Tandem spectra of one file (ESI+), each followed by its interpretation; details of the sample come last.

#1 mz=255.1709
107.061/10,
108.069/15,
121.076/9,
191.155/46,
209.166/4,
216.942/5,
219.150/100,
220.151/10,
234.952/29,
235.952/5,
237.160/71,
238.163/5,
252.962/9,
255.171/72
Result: Likely formula C13H22N2O3 ([M+H]+, ion C13H23N2O3+). Class: Hydroxy acids and derivatives. Confidence 0.98. It comes off at 149 s.
Annotated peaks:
  107.061 C6H7N2+
  121.076 C7H9N2+
  191.155 C12H19N2+ (loss of CH2O2 + H2O)
  209.166 C12H21N2O+ (loss of CH2O2)
  219.150 C13H19N2O+ (loss of 2 H2O)
  237.160 C13H21N2O2+ (loss of H2O)
  255.171 C13H23N2O3+ precursor

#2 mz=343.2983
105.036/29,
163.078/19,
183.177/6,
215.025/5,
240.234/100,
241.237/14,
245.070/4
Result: Ion formula C19H39N2O3+; adduct and structure open. Class: Carboxylic acids and derivatives. Confidence 1.00. It comes off at 311 s.
Annotated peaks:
  105.036 C7H5O+
  163.078 C10H11O2+
  183.177 C12H23O+
  240.234 C15H30NO+

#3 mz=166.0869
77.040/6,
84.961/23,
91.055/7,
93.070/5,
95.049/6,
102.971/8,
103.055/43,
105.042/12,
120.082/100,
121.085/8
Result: [M+H]+ of C9H11NO2. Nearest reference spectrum Phenylalanine, c1ccc(CC(N)C(=O)O)cc1; the fit is partial, so an isomer is as likely. Compound class: Organic acids and derivatives / Carboxylic acids and derivatives. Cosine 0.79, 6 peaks. It comes off at 30 s.
Annotated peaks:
  91.055 C7H7+ (loss of C2H5NO2)
  93.070 C7H9+ (loss of C2H3NO2)
  95.049 C6H7O+ (loss of C3H5NO)
  103.055 C8H7+ (loss of CH5NO2)
  120.082 C8H10N+ (loss of CH2O2)

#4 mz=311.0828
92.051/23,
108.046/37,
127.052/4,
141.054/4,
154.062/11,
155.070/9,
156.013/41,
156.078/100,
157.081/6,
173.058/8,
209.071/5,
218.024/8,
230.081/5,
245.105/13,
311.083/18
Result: Ion formula C12H15N4O4S+; adduct and structure open. Class: Benzene and substituted derivatives. Confidence 1.00. It comes off at 232 s.
Annotated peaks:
  92.051 C6H6N+
  108.046 C6H6NO+
  127.052 C5H7N2O2+
  141.054 C7H9O3+
  154.062 C6H8N3O2+
  155.070 C8H11O3+
  156.013 C6H6NO2S+
  156.078 C6H10N3O2+
  218.024 C6H8N3O4S+ (loss of C6H7N)
  245.105 C12H13N4O2+ (loss of H2O2S)
  311.083 C12H15N4O4S+ precursor

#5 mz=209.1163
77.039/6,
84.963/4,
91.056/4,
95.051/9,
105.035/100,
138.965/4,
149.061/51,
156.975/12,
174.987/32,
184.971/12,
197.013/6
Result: Likely formula C12H16O3 ([M+H]+, ion C12H17O3+). Class: Benzene and substituted derivatives. Confidence 0.98. It comes off at 242 s.
Structure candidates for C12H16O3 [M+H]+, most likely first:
  2-propoxyethyl benzoate, CCCOCCOC(=O)c1ccccc1, p=0.49
  2-propan-2-yloxyethyl benzoate, CC(C)OCCOC(=O)c1ccccc1, p=0.17
  none of these, p=0.34
Annotated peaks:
  77.039 C6H5+
  95.051 C6H7O+
  105.035 C7H5O+
  149.061 C9H9O2+ (loss of C3H8O)

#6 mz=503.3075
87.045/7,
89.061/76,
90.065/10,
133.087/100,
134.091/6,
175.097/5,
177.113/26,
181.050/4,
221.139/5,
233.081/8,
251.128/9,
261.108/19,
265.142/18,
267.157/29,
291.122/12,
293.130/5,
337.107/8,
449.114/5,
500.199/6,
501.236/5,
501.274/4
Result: Level 3: C22H46O12 | [M+H]+ | undecaethylene glycol or isomer | OCCOCCOCCOCCOCCOCCOCCOCCOCCOCCOCCO. Class: Organic oxygen compounds > Organooxygen compounds. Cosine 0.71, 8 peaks. It comes off at 192 s.
Annotated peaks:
  87.045 C4H7O2+
  89.061 C4H9O2+
  133.087 C6H13O3+
  175.097 C8H15O4+
  177.113 C8H17O4+
  221.139 C10H21O5+

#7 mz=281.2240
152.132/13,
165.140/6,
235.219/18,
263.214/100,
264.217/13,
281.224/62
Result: Likely formula C16H28N2O2 ([M+H]+, ion C16H29N2O2+). Confidence 0.99. It comes off at 247 s.
Annotated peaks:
  165.140 C10H17N2+
  235.219 C15H27N2+ (loss of CH2O2)
  263.214 C16H27N2O+ (loss of H2O)
  281.224 C16H29N2O2+ precursor

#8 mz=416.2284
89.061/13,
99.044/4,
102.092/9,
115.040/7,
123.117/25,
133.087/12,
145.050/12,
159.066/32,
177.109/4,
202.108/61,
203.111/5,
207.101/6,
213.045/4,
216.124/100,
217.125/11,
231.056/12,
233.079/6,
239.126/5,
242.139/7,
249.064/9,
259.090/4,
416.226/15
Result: Likely formula C20H33NO8 ([M+H]+, ion C20H34NO8+). Confidence 0.94. It comes off at 176 s.
Annotated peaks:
  89.061 C4H9O2+
  99.044 C5H7O2+
  102.092 C5H12NO+
  115.040 C5H7O3+
  123.117 C9H15+
  133.087 C6H13O3+
  145.050 C6H9O4+
  159.066 C7H11O4+
  202.108 C9H16NO4+
  207.101 C12H15O3+
  216.124 C10H18NO4+
  239.126 C13H19O4+
  242.139 C12H20NO4+
  416.226 C20H34NO8+ precursor

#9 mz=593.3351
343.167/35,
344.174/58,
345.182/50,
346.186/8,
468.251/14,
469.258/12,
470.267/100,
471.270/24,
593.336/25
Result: Likely formula C33H44N4O6 ([M+H]+, ion C33H45N4O6+). Class: Tetrapyrroles and derivatives. Confidence 0.99. It comes off at 245 s.
Structure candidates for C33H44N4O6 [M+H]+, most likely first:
  Urobilinogen, CCC1=C(C)C(Cc2[nH]c(Cc3[nH]c(CC4NC(=O)C(C)=C4CC)c(C)c3CCC(=O)O)c(CCC(=O)O)c2C)NC1=O, p=0.49
  CCC1=C(C)C(Cc2[nH]c(Cc3[nH]c(CC4NC(=O)C(CC)=C4C)c(C)c3CCC(=O)O)c(CCC(=O)O)c2C)NC1=O, p=0.03
  CCC=C(C)C(Cc1[nH]c(C=C2N=C(CC3NC(=O)C(C)=C3CC)C(C)=C2CCC(=O)O)c(CCC(=O)O)c1C)NC=O, p=0.03
  none of these, p=0.45
Annotated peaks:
  344.174 C22H22N3O+
  469.258 C28H37O6+
  593.336 C33H45N4O6+ precursor

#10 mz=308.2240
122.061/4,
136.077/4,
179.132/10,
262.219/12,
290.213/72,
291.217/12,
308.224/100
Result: Likely formula C18H29NO3 ([M+H]+, ion C18H30NO3+). Class: Pyridines and derivatives. Confidence 1.00. It comes off at 250 s.
Annotated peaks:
  122.061 C7H8NO+
  136.077 C8H10NO+
  262.219 C17H28NO+ (loss of CH2O2)
  290.213 C18H28NO2+ (loss of H2O)
  308.224 C18H30NO3+ precursor

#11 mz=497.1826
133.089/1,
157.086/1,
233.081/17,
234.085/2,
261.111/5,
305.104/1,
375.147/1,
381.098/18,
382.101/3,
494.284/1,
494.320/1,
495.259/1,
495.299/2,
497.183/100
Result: Likely formula C25H30O9 ([M+Na]+, ion C25H30NaO9+). Class: Benzene and substituted derivatives. Confidence 0.91. It comes off at 336 s.
Annotated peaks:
  157.086 C8H13O3+
  375.147 C20H23O7+
  381.098 C19H18NaO7+
  497.183 C25H30NaO9+ precursor

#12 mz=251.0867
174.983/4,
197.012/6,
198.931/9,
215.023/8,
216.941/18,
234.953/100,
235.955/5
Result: Not annotated. It comes off at 110 s.

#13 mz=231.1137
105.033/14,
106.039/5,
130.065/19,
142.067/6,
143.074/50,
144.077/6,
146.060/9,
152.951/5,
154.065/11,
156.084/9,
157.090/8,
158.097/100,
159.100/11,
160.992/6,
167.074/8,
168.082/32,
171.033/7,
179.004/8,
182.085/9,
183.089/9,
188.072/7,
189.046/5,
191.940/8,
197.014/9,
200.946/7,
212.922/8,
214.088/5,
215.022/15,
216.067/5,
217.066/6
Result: Level 3: C13H14N2O2 | [M+H]+ | Tetrahydroharman-3-carboxylic acid or isomer | CC1NC(C(=O)O)Cc2c1[nH]c1ccccc21. (Alkaloids and derivatives / Harmala alkaloids). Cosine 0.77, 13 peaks. It comes off at 146 s.
Annotated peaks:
  130.065 C9H8N+
  142.067 C10H8N+ (loss of C3H7NO2)
  146.060 C9H8NO+ (loss of C4H7NO)
  154.065 C11H8N+ (loss of C2H7NO2)
  158.097 C11H12N+ (loss of C2H3NO2)
  168.082 C12H10N+ (loss of CH5NO2)
  188.072 C11H10NO2+ (loss of C2H5N)
  214.088 C13H12NO2+ (loss of NH3)

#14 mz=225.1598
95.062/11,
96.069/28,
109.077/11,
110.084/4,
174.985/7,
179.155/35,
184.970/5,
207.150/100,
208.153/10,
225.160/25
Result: Likely formula C12H20N2O2 ([M+H]+, ion C12H21N2O2+). Class: Fatty Acyls. Confidence 0.99. It comes off at 165 s.
Structure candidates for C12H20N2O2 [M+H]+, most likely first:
  8-(1-methylimidazol-2-yl)octanoic acid, Cn1ccnc1CCCCCCCC(=O)O, p=0.50
  none of these, p=0.50
Annotated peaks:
  95.062 C5H7N2+
  109.077 C6H9N2+
  179.155 C11H19N2+ (loss of CH2O2)
  207.150 C12H19N2O+ (loss of H2O)
  225.160 C12H21N2O2+ precursor

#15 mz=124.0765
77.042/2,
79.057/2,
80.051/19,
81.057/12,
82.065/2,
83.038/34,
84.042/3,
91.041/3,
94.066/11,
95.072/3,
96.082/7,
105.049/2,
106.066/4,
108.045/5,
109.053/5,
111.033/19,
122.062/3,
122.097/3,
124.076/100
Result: Likely formula C7H9NO ([M+H]+, ion C7H10NO+). Class: Pyridines and derivatives. Confidence 0.98. It comes off at 23 s.
Annotated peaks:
  80.051 C5H6N+ (loss of C2H4O)
  82.065 C5H8N+ (loss of C2H2O)
  94.066 C6H8N+ (loss of CH2O)
  96.082 C6H10N+ (loss of CO)
  106.066 C7H8N+ (loss of H2O)
  108.045 C6H6NO+ (loss of CH4)
  124.076 C7H10NO+ precursor

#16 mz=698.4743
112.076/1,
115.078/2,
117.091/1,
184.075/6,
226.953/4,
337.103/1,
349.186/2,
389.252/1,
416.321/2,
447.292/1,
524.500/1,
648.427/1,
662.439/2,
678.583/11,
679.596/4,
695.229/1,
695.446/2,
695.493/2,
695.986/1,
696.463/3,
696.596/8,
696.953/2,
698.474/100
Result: Lipid: PC 30:4 (C38H68NO8P, [M+H]+). It comes off at 548 s.
Annotated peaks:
  112.076 C6H10NO+
  117.091 C6H13O2+
  698.474 C38H69NO8P+ precursor

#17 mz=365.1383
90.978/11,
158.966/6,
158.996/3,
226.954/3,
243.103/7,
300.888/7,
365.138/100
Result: No confident match or formula. It comes off at 531 s.

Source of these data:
Organism: Homo sapiens
Mass spectrometer: impact
Extract: methanol-water (1:1)
Clinical group: healthy
Method: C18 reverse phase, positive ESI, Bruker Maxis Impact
Material: feces
Title: SEED Grants - - Fecal
